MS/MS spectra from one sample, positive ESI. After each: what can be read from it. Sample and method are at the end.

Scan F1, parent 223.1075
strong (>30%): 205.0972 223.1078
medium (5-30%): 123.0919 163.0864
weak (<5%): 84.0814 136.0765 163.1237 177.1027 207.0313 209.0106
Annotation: Ion C11H15N2O3+, likely [M+H]+ of C11H14N2O3; structure open. (p = 0.85). It comes off at 3.4 min.
Peaks: m/z 123.0919 C7H11N2+; m/z 163.0864 C9H11N2O+; m/z 205.0972 C11H13N2O2+; m/z 223.1078 C11H15N2O3+ precursor

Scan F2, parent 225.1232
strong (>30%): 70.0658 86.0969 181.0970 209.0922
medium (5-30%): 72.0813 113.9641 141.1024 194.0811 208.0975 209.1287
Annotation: Ion formula C11H17N2O3+; adduct and structure open. (p = 0.99). It comes off at 3.7 min.
Peaks: m/z 70.0658 C4H8N+; m/z 72.0813 C4H10N+; m/z 86.0969 C5H12N+; m/z 141.1024 C7H13N2O+; m/z 181.0970 C9H13N2O2+; m/z 194.0811 C10H12NO3+; m/z 208.0975 C11H14NO3+; m/z 209.0922 C10H13N2O3+

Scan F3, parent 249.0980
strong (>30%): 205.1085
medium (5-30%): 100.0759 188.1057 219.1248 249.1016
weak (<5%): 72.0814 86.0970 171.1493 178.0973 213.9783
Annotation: Ion C11H13N4O3+; neutral C11H12N4O3, RDBE 8; structure open. It comes off at 3.7 min.
Peaks: m/z 100.0759 C5H10NO+; m/z 188.1057 C10H12N4+•; m/z 205.1085 C10H13N4O+; m/z 249.1016 C11H13N4O3+ precursor

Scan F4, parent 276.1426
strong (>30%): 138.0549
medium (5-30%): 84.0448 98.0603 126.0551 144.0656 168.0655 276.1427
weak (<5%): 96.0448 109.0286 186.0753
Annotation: Ion formula C12H22NO6+; adduct and structure open. (p = 1.00). It comes off at 3.7 min.
Peaks: m/z 84.0448 C4H6NO+; m/z 98.0603 C5H8NO+; m/z 126.0551 C6H8NO2+; m/z 138.0549 C7H8NO2+; m/z 144.0656 C6H10NO3+; m/z 276.1427 C12H22NO6+ precursor
Candidates, with the chance of each: CC(=O)NC1C(OC2CCC2)OC(CO)C(O)C1O as [M+H]+: 0.18; CC(C)CC(NC(C=O)C(O)C(O)C(O)CO)C(=O)O as [M+H-H2O]+: 0.09; other: 0.73

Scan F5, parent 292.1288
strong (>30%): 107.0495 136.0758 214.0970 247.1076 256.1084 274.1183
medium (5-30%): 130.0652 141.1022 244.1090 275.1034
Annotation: Ion formula C14H18N3O4+; adduct and structure open. Likely class: Carboxylic acids and derivatives. (p = 1.00). It comes off at 3.9 min.
Peaks: m/z 107.0495 C7H7O+; m/z 130.0652 C9H8N+; m/z 136.0758 C8H10NO+; m/z 141.1022 C7H13N2O+; m/z 214.0970 C12H12N3O+; m/z 244.1090 C13H14N3O2+; m/z 247.1076 C13H15N2O3+; m/z 256.1084 C14H14N3O2+; m/z 274.1183 C14H16N3O3+; m/z 275.1034 C14H15N2O4+
Candidates for C14H17N3O4 [M+H]+, with the chance of each: NC(=O)CCC1NC(=O)C(Cc2ccc(O)cc2)NC1=O (in silico): 0.12; other: 0.88

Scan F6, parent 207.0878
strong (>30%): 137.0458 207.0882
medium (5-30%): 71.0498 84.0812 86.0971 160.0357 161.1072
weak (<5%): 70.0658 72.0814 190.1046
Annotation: Ion C9H11N4O2+, likely [M+H]+ of C9H10N4O2; structure open. Likely class: Imidazopyrimidines. (p = 0.93). It comes off at 4.1 min.
Peaks: m/z 71.0498 C4H7O+; m/z 137.0458 C5H5N4O+; m/z 207.0882 C9H11N4O2+ precursor
Candidates for C9H10N4O2 [M+H]+, with the chance of each: CC(=O)CCn1cnc2c(=O)[nH]cnc21 (in silico): 0.06; CC(=O)CCn1cnc2nc[nH]c(=O)c21 (in silico): 0.05; other: 0.89

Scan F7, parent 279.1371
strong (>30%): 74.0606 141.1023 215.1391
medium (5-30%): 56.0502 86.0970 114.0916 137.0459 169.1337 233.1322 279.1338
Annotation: Ion C11H23N2O4S+, likely [M+H]+ of C11H22N2O4S; structure open. Likely class: Carboxylic acids and derivatives. (p = 0.97). It comes off at 4.3 min.
Peaks: m/z 56.0502 C3H6N+; m/z 74.0606 C3H8NO+; m/z 86.0970 C5H12N+; m/z 114.0916 C6H12NO+; m/z 141.1023 C7H13N2O+; m/z 169.1337 C9H17N2O+; m/z 215.1391 C10H19N2O3+; m/z 233.1322 C10H21N2O2S+
Candidates for C11H22N2O4S [M+H]+, with the chance of each: CC(C)CC(NC(=O)C(N)CCS(C)=O)C(=O)O (in silico): 0.09; CCC(C)C(NC(=O)C(N)CCS(C)=O)C(=O)O (in silico): 0.07; other: 0.84

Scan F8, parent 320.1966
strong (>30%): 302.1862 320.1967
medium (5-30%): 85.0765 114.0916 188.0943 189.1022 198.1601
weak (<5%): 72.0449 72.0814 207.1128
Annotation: Best ion formula, uncertain: C17H26N3O3+. (p = 0.83). It comes off at 4.4 min.
Peaks: m/z 72.0814 C4H10N+; m/z 85.0765 C4H9N2+; m/z 114.0916 C6H12NO+; m/z 189.1022 C11H13N2O+; m/z 198.1601 C10H20N3O+; m/z 207.1128 C11H15N2O2+; m/z 302.1862 C17H24N3O2+; m/z 320.1967 C17H26N3O3+ precursor

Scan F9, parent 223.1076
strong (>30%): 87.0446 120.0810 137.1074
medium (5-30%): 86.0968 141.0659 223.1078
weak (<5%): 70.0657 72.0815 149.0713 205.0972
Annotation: Ion formula C11H15N2O3+; adduct and structure open. Likely class: Carboxylic acids and derivatives. (p = 0.99). It comes off at 4.4 min.
Peaks: m/z 86.0968 C5H12N+; m/z 87.0446 C4H7O2+; m/z 120.0810 C8H10N+; m/z 137.1074 C8H13N2+; m/z 141.0659 C6H9N2O2+; m/z 205.0972 C11H13N2O2+; m/z 223.1078 C11H15N2O3+ precursor

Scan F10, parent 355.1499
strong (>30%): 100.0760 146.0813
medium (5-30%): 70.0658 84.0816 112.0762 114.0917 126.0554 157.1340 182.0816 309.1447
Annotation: Ion C16H23N2O7+, likely [M+H]+ of C16H22N2O7; structure open. (p = 0.83). It comes off at 4.4 min.
Peaks: m/z 70.0658 C4H8N+; m/z 84.0816 C5H10N+; m/z 100.0760 C5H10NO+; m/z 112.0762 C6H10NO+; m/z 114.0917 C6H12NO+; m/z 126.0554 C6H8NO2+; m/z 146.0813 C6H12NO3+; m/z 157.1340 C8H17N2O+; m/z 182.0816 C9H12NO3+; m/z 309.1447 C15H21N2O5+
Candidates for C16H22N2O7 [M+H]+, with the chance of each: COC(=O)c1cc(OCCCN2CCOCC2)c(OC)cc1[N+](=O)[O-]: 0.45; other: 0.55

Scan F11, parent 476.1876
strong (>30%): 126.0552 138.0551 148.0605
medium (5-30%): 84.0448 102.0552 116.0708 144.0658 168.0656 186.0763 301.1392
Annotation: Level 3: C19H29N3O11 | [M+H]+ | (anNAM)-Ae or isomer | CC(=O)NC1C2OCC(O2)C(O)C1OC(C)C(=O)NC(C)C(=O)NC(CCC(=O)O)C(=O)O. It comes off at 4.4 min.
Peaks: m/z 102.0552 C4H8NO2+; m/z 116.0708 C5H10NO2+; m/z 126.0552 C6H8NO2+; m/z 138.0551 C7H8NO2+; m/z 144.0658 C6H10NO3+; m/z 148.0605 C5H10NO4+; m/z 168.0656 C8H10NO3+; m/z 186.0763 C8H12NO4+; m/z 301.1392 C13H21N2O6+

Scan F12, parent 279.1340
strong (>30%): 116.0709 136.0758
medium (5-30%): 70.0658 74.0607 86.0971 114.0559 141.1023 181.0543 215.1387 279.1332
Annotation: Formula C14H18N2O4, ion [M+H]+. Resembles tyrosyl-proline (NC(Cc1ccc(O)cc1)C(=O)N1CCCC1C(=O)O) but not peak for peak; possibly an isomer. Belongs to Carboxylic acids and derivatives. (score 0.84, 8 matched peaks). It comes off at 4.5 min.
Peaks: m/z 70.0658 C4H8N+; m/z 114.0559 C5H8NO2+; m/z 116.0709 C5H10NO2+; m/z 136.0758 C8H10NO+; m/z 279.1332 C14H19N2O4+ precursor

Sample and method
Organism or sample type: Caenorhabditis elegans
Instrument: Q Exactive HF
Sample metadata: genotype: wild type (N2); material: spent medium (exo-metabolome); method: MS2 acquisition: inc1
Study: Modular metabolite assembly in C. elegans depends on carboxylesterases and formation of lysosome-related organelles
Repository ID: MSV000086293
